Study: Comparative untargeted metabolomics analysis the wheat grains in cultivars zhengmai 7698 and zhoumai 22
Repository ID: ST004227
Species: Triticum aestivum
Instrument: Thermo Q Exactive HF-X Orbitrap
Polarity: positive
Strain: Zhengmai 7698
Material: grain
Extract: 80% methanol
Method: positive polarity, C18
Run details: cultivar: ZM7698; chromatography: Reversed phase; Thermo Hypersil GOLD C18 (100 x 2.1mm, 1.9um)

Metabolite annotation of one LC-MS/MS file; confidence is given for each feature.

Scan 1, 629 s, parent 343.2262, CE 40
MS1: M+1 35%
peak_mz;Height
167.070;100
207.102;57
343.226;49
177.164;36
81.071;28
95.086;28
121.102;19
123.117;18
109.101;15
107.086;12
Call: Ion formula C22H31O3+; adduct and structure open. Confidence 0.99.
Peak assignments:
- 343.226 C22H31O3+ (precursor)
- 207.102 C12H15O3+ loss of C10H16
- 177.164 C13H21+ loss of C9H10O3
- 167.070 C9H11O3+ loss of C13H20
- 123.117 C9H15+
- 121.102 C9H13+
- 109.101 C8H13+
- 107.086 C8H11+
- 95.086 C7H11+
- 81.071 C6H9+

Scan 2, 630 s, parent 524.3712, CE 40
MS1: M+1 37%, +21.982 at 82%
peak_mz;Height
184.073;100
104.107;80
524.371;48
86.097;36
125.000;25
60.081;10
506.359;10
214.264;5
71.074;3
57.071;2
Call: Level 3: LPC 18:0 | C26H54NO7P | [M+H]+.
Peak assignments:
- 524.371 C26H55NO7P+ (precursor)
- 184.073 C5H15NO4P+
- 125.000 C2H6O4P+
- 104.107 C5H14NO+
- 86.097 C5H12N+
- 60.081 C3H10N+

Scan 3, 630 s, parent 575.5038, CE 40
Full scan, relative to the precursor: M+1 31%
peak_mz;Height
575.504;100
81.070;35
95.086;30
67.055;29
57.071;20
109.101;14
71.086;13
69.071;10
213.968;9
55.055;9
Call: Likely formula C37H68O5 ([M+H-H2O]+, ion C37H67O4+). Confidence 0.94.
Peak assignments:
- 575.504 C37H67O4+ (precursor)
- 109.101 C8H13+
- 95.086 C7H11+
- 81.070 C6H9+
- 71.086 C5H11+
- 69.071 C5H9+
- 67.055 C5H7+
- 57.071 C4H9+
- 55.055 C4H7+

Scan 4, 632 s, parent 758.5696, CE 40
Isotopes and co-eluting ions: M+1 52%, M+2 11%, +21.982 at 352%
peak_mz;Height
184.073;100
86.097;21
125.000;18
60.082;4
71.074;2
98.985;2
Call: Fragments are those of a phosphatidylcholine. Mass fits PC 34:2, C42H80NO8P, as [M+H]+.
Peak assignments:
- 184.073 C5H15NO4P+
- 125.000 C2H6O4P+
- 86.097 C5H12N+

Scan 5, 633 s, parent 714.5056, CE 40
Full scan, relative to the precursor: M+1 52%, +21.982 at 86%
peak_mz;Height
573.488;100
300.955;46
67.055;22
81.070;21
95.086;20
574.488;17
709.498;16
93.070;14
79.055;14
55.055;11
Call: Lipid: PE 34:3 (C39H72NO8P, [M+H]+). Sum composition; the individual chains are not resolved.
Peak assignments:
- 573.488 C37H65O4+ loss of C2H8NO4P
- 95.086 C7H11+
- 93.070 C7H9+
- 81.070 C6H9+
- 79.055 C6H7+
- 67.055 C5H7+
- 55.055 C4H7+

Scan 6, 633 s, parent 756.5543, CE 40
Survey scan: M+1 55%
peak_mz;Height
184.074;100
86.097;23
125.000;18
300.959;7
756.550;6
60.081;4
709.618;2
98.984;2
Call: Fragments are those of a phosphatidylcholine. Mass fits PC 34:3, C42H78NO8P, as [M+H]+.
Peak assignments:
- 756.550 C42H79NO8P+ (precursor)
- 184.074 C5H15NO4P+
- 125.000 C2H6O4P+
- 86.097 C5H12N+

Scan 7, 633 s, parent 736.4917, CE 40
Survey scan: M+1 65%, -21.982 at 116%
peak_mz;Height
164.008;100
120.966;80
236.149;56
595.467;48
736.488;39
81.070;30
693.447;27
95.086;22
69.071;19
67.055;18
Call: Likely formula C39H72NO8P ([M+Na]+, ion C39H72NNaO8P+). Confidence 0.93.
Peak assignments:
- 736.488 C39H72NNaO8P+ (precursor)
- 693.447 C37H67NaO8P+ loss of C2H5N
- 236.149 C10H22NO5+
- 164.008 C2H8NNaO4P+
- 95.086 C7H11+
- 81.070 C6H9+
- 69.071 C5H9+
- 67.055 C5H7+

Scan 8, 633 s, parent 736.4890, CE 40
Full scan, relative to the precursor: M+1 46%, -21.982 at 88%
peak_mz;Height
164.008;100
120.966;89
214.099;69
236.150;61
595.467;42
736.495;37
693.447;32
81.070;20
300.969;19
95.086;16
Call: Likely formula C39H72NO8P ([M+Na]+, ion C39H72NNaO8P+). Likely class: Glycerophospholipids. Confidence 0.91.
Peak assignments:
- 736.495 C39H72NNaO8P+ (precursor)
- 693.447 C37H67NaO8P+ loss of C2H5N
- 236.150 C10H22NO5+
- 214.099 C14H14O2+•
- 164.008 C2H8NNaO4P+
- 95.086 C7H11+
- 81.070 C6H9+

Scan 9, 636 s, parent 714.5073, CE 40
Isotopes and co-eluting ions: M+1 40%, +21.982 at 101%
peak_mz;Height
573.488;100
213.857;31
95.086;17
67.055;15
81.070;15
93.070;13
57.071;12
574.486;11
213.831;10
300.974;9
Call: Lipid: PE 34:3 (C39H72NO8P, [M+H]+).
Peak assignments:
- 574.486 C36H64NO4+ loss of C3H9O4P
- 573.488 C37H65O4+ loss of C2H8NO4P
- 95.086 C7H11+
- 93.070 C7H9+
- 81.070 C6H9+
- 67.055 C5H7+
- 57.071 C4H9+

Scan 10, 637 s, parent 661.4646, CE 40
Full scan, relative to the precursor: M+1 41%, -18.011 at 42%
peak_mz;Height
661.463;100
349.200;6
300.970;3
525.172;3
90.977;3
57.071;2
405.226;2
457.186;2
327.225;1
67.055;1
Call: Likely formula C37H66O8 ([M+Na]+, ion C37H66NaO8+). Confidence 0.94.
Structure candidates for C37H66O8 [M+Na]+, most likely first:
- CCCCCCCCCCCCCCCC(=O)OCC(O)COC(=O)CC=CCC1C(O)CC(O)C1C=CC(O)CCCCC: 16%
- CCCCCCCCCCCCCCCC(=O)OC(CO)COC(=O)CC=CCC1C(O)CC(O)C1C=CC(O)CCCCC: 10%
- CCCCCC(O)C=CC1C(O)CC(O)C1CC=CCC(=O)OCC(O)COC(=O)CCCCCCCCCCCCC(C)C: 8%
- CCCCCCCCCCCCCCCC(=O)OCC(CO)OC(=O)CC=CCC1C(O)CC(O)C1C=CC(O)CCCCC: 8%
- CCCCCC(O)C=CC1C(O)CC(O)C1CC=CCC(=O)OCC(CO)OC(=O)CCCCCCCCCCCCC(C)C: 6%
- not listed: 52%
Peak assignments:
- 661.463 C37H66NaO8+ (precursor)
- 405.226 C21H34NaO6+
- 349.200 C18H30NaO5+
- 67.055 C5H7+
- 57.071 C4H9+

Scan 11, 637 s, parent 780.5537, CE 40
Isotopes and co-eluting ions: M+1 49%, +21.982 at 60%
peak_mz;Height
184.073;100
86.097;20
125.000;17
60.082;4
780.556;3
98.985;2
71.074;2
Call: [M+H]+ of PC 36:5, C44H78NO8P (rule-based lipid annotation).
Peak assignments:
- 780.556 C44H79NO8P+ (precursor)
- 184.073 C5H15NO4P+
- 125.000 C2H6O4P+
- 86.097 C5H12N+

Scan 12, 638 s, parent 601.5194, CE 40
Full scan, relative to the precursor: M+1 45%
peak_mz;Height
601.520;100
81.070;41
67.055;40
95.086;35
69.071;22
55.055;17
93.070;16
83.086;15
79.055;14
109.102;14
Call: Ion formula C39H69O4+; adduct and structure open. Confidence 0.99.
Peak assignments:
- 601.520 C39H69O4+ (precursor)
- 109.102 C8H13+
- 95.086 C7H11+
- 93.070 C7H9+
- 83.086 C6H11+
- 81.070 C6H9+
- 79.055 C6H7+
- 69.071 C5H9+
- 67.055 C5H7+
- 55.055 C4H7+

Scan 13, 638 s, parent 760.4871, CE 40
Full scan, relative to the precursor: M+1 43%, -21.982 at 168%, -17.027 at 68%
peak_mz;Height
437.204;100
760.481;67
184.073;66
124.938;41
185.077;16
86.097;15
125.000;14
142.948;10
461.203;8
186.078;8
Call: No annotation.

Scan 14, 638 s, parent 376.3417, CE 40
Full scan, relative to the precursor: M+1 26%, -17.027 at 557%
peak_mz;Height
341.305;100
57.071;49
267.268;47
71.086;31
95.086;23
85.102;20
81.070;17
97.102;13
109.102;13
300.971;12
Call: Level 3: C21H42O4 | [M+NH4]+ | MG 18:0 or isomer.
Peak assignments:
- 341.305 C21H41O3+ loss of H2O + NH3
- 267.268 C18H35O+ loss of C3H11NO3
- 109.102 C8H13+
- 97.102 C7H13+
- 95.086 C7H11+
- 85.102 C6H13+
- 81.070 C6H9+
- 71.086 C5H11+

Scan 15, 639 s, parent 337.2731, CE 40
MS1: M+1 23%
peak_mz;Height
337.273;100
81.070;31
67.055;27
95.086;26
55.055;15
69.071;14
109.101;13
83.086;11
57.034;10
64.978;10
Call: Ion formula C21H37O3+; adduct and structure open. Confidence 1.00.
Peak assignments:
- 337.273 C21H37O3+ (precursor)
- 109.101 C8H13+
- 95.086 C7H11+
- 83.086 C6H11+
- 81.070 C6H9+
- 69.071 C5H9+
- 67.055 C5H7+
- 57.034 C3H5O+
- 55.055 C4H7+

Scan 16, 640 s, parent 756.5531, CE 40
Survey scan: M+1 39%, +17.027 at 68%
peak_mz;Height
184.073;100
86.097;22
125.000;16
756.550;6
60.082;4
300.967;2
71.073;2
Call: Lipid: PC 34:3 (C42H78NO8P, [M+H]+).
Peak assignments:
- 756.550 C42H79NO8P+ (precursor)
- 184.073 C5H15NO4P+
- 125.000 C2H6O4P+
- 86.097 C5H12N+

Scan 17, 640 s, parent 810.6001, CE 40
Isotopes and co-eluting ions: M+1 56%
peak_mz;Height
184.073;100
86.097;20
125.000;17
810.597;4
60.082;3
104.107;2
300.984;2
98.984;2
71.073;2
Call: phosphatidylcholine; PC 38:4; C46H84NO8P; [M+H]+.
Peak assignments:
- 810.597 C46H85NO8P+ (precursor)
- 184.073 C5H15NO4P+
- 125.000 C2H6O4P+
- 86.097 C5H12N+

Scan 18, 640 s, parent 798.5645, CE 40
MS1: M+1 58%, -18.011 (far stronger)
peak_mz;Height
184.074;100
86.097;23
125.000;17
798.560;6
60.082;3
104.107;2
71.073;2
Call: [M+H]+ of PC 36:4;O, C44H80NO9P. Confidence 0.96.
Peak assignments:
- 798.560 C44H81NO9P+ (precursor)
- 184.074 C5H15NO4P+
- 125.000 C2H6O4P+
- 86.097 C5H12N+

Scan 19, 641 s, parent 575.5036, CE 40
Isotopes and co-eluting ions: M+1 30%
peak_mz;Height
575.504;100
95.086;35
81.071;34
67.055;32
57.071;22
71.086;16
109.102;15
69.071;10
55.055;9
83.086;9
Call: Ion formula C37H67O4+; adduct and structure open. Likely class: Glycerolipids. Confidence 1.00.
Peak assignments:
- 575.504 C37H67O4+ (precursor)
- 109.102 C8H13+
- 95.086 C7H11+
- 83.086 C6H11+
- 81.071 C6H9+
- 71.086 C5H11+
- 69.071 C5H9+
- 67.055 C5H7+
- 57.071 C4H9+
- 55.055 C4H7+

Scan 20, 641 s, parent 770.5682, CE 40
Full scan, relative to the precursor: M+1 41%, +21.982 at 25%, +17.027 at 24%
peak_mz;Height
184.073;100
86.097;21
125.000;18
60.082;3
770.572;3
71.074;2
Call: Ion formula C43H81NO8P+; adduct and structure open. Likely class: Glycerophospholipids. Confidence 1.00.
Peak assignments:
- 770.572 C43H81NO8P+ (precursor)
- 184.073 C5H15NO4P+
- 125.000 C2H6O4P+
- 86.097 C5H12N+

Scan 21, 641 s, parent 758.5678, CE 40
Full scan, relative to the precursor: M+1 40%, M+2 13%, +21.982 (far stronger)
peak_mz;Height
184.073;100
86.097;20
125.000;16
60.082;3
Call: Lipid: PC 34:2 (C42H80NO8P, [M+H]+).
Peak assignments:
- 184.073 C5H15NO4P+
- 125.000 C2H6O4P+
- 86.097 C5H12N+

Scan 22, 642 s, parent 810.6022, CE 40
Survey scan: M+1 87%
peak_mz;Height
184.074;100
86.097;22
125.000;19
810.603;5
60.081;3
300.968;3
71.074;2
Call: PC 38:4, C46H84NO8P, [M+H]+; phosphatidylcholine by its class-specific fragments.
Peak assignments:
- 810.603 C46H85NO8P+ (precursor)
- 184.074 C5H15NO4P+
- 125.000 C2H6O4P+
- 86.097 C5H12N+

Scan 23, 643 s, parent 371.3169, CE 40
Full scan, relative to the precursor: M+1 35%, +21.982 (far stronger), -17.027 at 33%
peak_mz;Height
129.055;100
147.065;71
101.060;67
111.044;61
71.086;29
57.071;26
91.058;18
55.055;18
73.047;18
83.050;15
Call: Level 3: C22H42O4 | [M+H]+ | Di(2-ethylhexyl) adipate or isomer | CCCCC(CC)COC(=O)CCCCC(=O)OCC(CC)CCCC.
Peak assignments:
- 147.065 C6H11O4+
- 129.055 C6H9O3+
- 111.044 C6H7O2+
- 101.060 C5H9O2+
- 83.050 C5H7O+
- 71.086 C5H11+
- 57.071 C4H9+
- 55.055 C4H7+

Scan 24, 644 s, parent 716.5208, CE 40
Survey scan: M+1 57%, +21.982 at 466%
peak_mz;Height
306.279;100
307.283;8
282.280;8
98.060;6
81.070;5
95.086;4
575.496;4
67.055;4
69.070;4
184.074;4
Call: Ion formula C39H75NO8P+; adduct and structure open. Likely class: Glycerophospholipids. Confidence 0.96.
Peak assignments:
- 306.279 C20H36NO+
- 282.280 C18H36NO+
- 98.060 C5H8NO+
- 95.086 C7H11+
- 81.070 C6H9+
- 69.070 C5H9+
- 67.055 C5H7+

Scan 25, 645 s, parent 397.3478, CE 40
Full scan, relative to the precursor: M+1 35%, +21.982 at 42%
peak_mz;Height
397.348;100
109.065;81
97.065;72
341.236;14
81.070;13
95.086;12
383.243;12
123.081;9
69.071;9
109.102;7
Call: Likely formula C28H44O ([M+H]+, ion C28H45O+). Confidence 0.95.
Structure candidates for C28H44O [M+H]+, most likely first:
- Ergosta-4,24(28)-dien-3-one, C=C(CCC(C)C1CCC2C3CCC4=CC(=O)CCC4(C)C3CCC12C)C(C)C: 30%
- CCC(C=CCC1CCC2C3CCC4=CC(=O)CCC4(C)C3CCC12C)C(C)C: 4%
- not listed: 66%
Peak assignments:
- 397.348 C28H45O+ (precursor)
- 123.081 C8H11O+
- 109.102 C8H13+
- 109.065 C7H9O+
- 97.065 C6H9O+
- 95.086 C7H11+
- 81.070 C6H9+
- 69.071 C5H9+

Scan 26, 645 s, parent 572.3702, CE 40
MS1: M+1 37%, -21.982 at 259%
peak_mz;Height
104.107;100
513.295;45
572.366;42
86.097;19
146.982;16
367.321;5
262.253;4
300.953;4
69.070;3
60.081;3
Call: Likely formula C28H56NO7P ([M+Na]+, ion C28H56NNaO7P+). Confidence 0.98.
Peak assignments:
- 572.366 C28H56NNaO7P+ (precursor)
- 513.295 C25H47NaO7P+ loss of C3H9N
- 367.321 C23H43O3+
- 146.982 C2H5NaO4P+
- 104.107 C5H14NO+
- 86.097 C5H12N+

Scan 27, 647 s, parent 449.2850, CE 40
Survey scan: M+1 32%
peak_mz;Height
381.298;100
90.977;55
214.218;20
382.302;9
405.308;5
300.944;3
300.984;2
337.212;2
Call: Unassigned.

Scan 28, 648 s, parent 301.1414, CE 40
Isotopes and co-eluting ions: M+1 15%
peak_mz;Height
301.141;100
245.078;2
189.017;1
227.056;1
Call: Ion formula C16H22NaO4+; adduct and structure open. Confidence 1.00.
Structure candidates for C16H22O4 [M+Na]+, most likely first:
- Dibutyl phthalate, CCCCOC(=O)c1ccccc1C(=O)OCCCC: 30%
- Diisobutyl phthalate, CC(C)COC(=O)c1ccccc1C(=O)OCC(C)C: 30%
- Di-tert-butyl phthalate, CC(C)(C)OC(=O)c1ccccc1C(=O)OC(C)(C)C: 6%
- not listed: 34%
Peak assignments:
- 301.141 C16H22NaO4+ (precursor)
- 245.078 C12H14NaO4+ loss of C4H8
- 189.017 C8H6NaO4+ loss of C8H16

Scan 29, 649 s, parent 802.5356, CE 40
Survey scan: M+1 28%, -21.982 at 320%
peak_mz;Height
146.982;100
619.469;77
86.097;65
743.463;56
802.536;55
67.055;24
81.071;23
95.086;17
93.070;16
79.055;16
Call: Ion formula C44H78NNaO8P+; adduct and structure open. Confidence 0.94.
Peak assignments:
- 802.536 C44H78NNaO8P+ (precursor)
- 743.463 C41H69NaO8P+ loss of C3H9N
- 146.982 C2H5NaO4P+
- 95.086 C7H11+
- 93.070 C7H9+
- 86.097 C5H12N+
- 81.071 C6H9+
- 79.055 C6H7+
- 67.055 C5H7+

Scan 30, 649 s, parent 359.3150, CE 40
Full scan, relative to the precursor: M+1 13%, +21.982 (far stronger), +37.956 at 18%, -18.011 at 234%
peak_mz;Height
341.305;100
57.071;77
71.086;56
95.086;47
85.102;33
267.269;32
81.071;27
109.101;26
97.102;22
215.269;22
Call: Lipid MG 18:0 (C21H42O4, [M+H]+), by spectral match.
Peak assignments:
- 341.305 C21H41O3+ loss of H2O
- 267.269 C18H35O+ loss of C3H8O3
- 109.101 C8H13+
- 97.102 C7H13+
- 95.086 C7H11+
- 85.102 C6H13+
- 81.071 C6H9+
- 71.086 C5H11+
- 57.071 C4H9+
